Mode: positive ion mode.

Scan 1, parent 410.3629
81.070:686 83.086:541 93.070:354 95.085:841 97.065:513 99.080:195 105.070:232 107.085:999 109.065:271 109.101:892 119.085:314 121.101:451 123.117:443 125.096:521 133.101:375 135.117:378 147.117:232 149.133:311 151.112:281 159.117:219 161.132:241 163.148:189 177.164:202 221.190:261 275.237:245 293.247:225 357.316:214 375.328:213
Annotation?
Ion C25H48NO3+, likely [M+NH4]+ of C25H44O3; structure open. It comes off at 661 s.
Peak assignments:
  357.316 C25H41O+ (loss of 2 H2O + NH3)
  293.247 C19H33O2+
  221.190 C15H25O+
  177.164 C13H21+
  163.148 C12H19+
  161.132 C12H17+
  159.117 C12H15+
  151.112 C10H15O+
  149.133 C11H17+
  147.117 C11H15+
  135.117 C10H15+
  125.096 C8H13O+
  123.117 C9H15+
  119.085 C9H11+
  109.101 C8H13+
  109.065 C7H9O+
  107.085 C8H11+
  105.070 C8H9+
  99.080 C6H11O+
  97.065 C6H9O+
  95.085 C7H11+
  93.070 C7H9+
  83.086 C6H11+
  81.070 C6H9+

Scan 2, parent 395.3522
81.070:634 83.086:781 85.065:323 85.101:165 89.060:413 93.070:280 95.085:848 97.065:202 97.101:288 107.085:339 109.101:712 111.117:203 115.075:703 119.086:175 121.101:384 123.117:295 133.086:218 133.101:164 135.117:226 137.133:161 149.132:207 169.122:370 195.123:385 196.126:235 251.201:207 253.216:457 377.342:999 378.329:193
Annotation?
Ion formula C25H47O3+; adduct and structure open. It comes off at 659 s.
Peak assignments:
  377.342 C25H45O2+ (loss of H2O)
  253.216 C16H29O2+
  251.201 C16H27O2+
  169.122 C10H17O2+
  149.132 C11H17+
  137.133 C10H17+
  135.117 C10H15+
  123.117 C9H15+
  119.086 C9H11+
  115.075 C6H11O2+
  111.117 C8H15+
  109.101 C8H13+
  107.085 C8H11+
  97.101 C7H13+
  97.065 C6H9O+
  95.085 C7H11+
  93.070 C7H9+
  85.101 C6H13+
  85.065 C5H9O+
  83.086 C6H11+
  81.070 C6H9+

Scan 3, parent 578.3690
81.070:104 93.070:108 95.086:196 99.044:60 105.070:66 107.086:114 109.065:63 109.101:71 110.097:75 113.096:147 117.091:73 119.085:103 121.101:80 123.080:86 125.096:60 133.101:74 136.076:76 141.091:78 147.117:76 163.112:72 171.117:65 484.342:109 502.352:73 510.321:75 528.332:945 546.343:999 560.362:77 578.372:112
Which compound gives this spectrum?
Ion formula C32H52NO8+; adduct and structure open. It comes off at 673 s.
Peak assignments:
  578.372 precursor
  546.343 C31H48NO7+ (loss of CH4O)
  528.332 C31H46NO6+ (loss of CH6O2)
  510.321 C31H44NO5+ (loss of CH8O3)
  502.352 C30H48NO5+ (loss of C2H4O3)
  484.342 C30H46NO4+ (loss of C2H6O4)
  171.117 C13H15+
  163.112 C11H15O+
  147.117 C11H15+
  141.091 C8H13O2+
  136.076 C8H10NO+
  125.096 C8H13O+
  119.085 C9H11+
  117.091 C6H13O2+
  113.096 C7H13O+
  110.097 C7H12N+
  109.101 C8H13+
  109.065 C7H9O+
  107.086 C8H11+
  105.070 C8H9+
  99.044 C5H7O2+
  95.086 C7H11+
  93.070 C7H9+
  81.070 C6H9+

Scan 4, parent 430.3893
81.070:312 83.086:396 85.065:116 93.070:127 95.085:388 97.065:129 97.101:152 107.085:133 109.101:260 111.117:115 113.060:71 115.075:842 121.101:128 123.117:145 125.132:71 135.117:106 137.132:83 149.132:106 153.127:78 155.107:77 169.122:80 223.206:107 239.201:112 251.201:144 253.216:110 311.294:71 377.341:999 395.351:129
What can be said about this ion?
Ion C25H52NO4+, likely [M+NH4]+ of C25H48O4; structure open. It comes off at 659 s.
Peak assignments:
  395.351 C25H47O3+ (loss of H2O + NH3)
  377.341 C25H45O2+ (loss of 2 H2O + NH3)
  311.294 C20H39O2+
  223.206 C15H27O+
  169.122 C10H17O2+
  155.107 C9H15O2+
  153.127 C10H17O+
  149.132 C11H17+
  137.132 C10H17+
  135.117 C10H15+
  125.132 C9H17+
  123.117 C9H15+
  115.075 C6H11O2+
  113.060 C6H9O2+
  111.117 C8H15+
  109.101 C8H13+
  107.085 C8H11+
  97.101 C7H13+
  97.065 C6H9O+
  95.085 C7H11+
  93.070 C7H9+
  85.065 C5H9O+
  83.086 C6H11+
  81.070 C6H9+

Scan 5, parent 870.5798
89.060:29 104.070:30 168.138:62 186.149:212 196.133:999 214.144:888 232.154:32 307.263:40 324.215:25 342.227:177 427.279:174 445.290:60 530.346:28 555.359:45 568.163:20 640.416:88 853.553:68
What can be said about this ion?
Ion C44H80N5O12+, likely [M+NH4]+ of C44H76N4O12; structure open. It comes off at 666 s.
Peak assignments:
  853.553 C44H77N4O12+ (loss of NH3)
  640.416 C33H58N3O9+
  555.359 C24H51N4O10+
  342.227 C18H32NO5+
  307.263 C20H35O2+
  214.144 C11H20NO3+
  196.133 C11H18NO2+
  186.149 C10H20NO2+
  168.138 C10H18NO+
Candidates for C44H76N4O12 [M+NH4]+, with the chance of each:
  0.47 Verticilide A1, CCCCCC1OC(=O)C(C)N(C)C(=O)C(CCCCC)OC(=O)C(C)N(C)C(=O)C(CCCCC)OC(=O)C(C)N(C)C(=O)C(CCCCC)OC(=O)C(C)N(C)C1=O
  0.53 not listed

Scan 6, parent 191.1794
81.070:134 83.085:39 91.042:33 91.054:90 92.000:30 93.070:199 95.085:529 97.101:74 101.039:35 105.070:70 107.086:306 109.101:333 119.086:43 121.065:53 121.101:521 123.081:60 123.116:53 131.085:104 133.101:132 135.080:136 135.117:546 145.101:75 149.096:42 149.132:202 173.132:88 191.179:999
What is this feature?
Ion formula C14H23+; adduct and structure open. It comes off at 659 s.
Peak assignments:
  191.179 precursor
  149.132 C11H17+ (loss of C3H6)
  135.117 C10H15+ (loss of C4H8)
  123.116 C9H15+ (loss of C5H8)
  119.086 C9H11+ (loss of C5H12)
  109.101 C8H13+ (loss of C6H10)
  107.086 C8H11+ (loss of C6H12)
  105.070 C8H9+ (loss of C6H14)
  97.101 C7H13+ (loss of C7H10)
  95.085 C7H11+ (loss of C7H12)
  93.070 C7H9+ (loss of C7H14)
  91.054 C7H7+
  83.085 C6H11+
  81.070 C6H9+

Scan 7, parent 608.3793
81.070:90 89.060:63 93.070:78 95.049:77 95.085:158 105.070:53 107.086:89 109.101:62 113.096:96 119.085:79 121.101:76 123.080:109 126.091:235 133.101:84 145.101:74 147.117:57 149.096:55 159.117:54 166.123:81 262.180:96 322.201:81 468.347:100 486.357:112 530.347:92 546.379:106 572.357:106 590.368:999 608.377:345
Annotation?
Ion formula C33H54NO9+; adduct and structure open. It comes off at 660 s.
Peak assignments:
  608.377 precursor
  590.368 C33H52NO8+ (loss of H2O)
  572.357 C33H50NO7+ (loss of 2 H2O)
  546.379 C32H52NO6+ (loss of CH2O3)
  530.347 C31H48NO6+ (loss of C2H6O3)
  486.357 C30H48NO4+
  468.347 C30H46NO3+
  322.201 C18H28NO4+
  262.180 C16H24NO2+
  166.123 C10H16NO+
  159.117 C12H15+
  149.096 C10H13O+
  147.117 C11H15+
  126.091 C7H12NO+
  119.085 C9H11+
  113.096 C7H13O+
  109.101 C8H13+
  107.086 C8H11+
  105.070 C8H9+
  95.085 C7H11+
  95.049 C6H7O+
  93.070 C7H9+
  81.070 C6H9+

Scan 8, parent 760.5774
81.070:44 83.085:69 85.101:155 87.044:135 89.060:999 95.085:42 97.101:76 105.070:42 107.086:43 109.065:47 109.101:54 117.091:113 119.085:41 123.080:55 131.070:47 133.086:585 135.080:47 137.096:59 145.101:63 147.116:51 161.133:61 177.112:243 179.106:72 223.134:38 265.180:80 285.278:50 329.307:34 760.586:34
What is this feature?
Ion C38H82NO13+, likely [M+NH4]+ of C38H78O13; structure open. It comes off at 676 s.
Peak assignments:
  760.586 precursor
  285.278 C18H37O2+
  265.180 C16H25O3+
  179.106 C11H15O2+
  177.112 C8H17O4+
  161.133 C12H17+
  147.116 C11H15+
  137.096 C9H13O+
  131.070 C6H11O3+
  119.085 C9H11+
  117.091 C6H13O2+
  109.101 C8H13+
  109.065 C7H9O+
  107.086 C8H11+
  105.070 C8H9+
  97.101 C7H13+
  95.085 C7H11+
  89.060 C4H9O2+
  87.044 C4H7O2+
  85.101 C6H13+
  83.085 C6H11+
  81.070 C6H9+
Candidates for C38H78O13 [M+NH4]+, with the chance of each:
  0.48 CCCCCCCCCCCCCCOCCOCCOCCOCCOCCOCCOCCOCCOCCOCCOCCOCCO
  0.52 not listed

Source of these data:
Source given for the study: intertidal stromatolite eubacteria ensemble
Acquired on: Q Exactive
Sample: site: S7; material: pool water (dissolved organic matter); setting: stromatolite barrage pool; method: C18 reverse phase, positive ESI, Q Exactive
Data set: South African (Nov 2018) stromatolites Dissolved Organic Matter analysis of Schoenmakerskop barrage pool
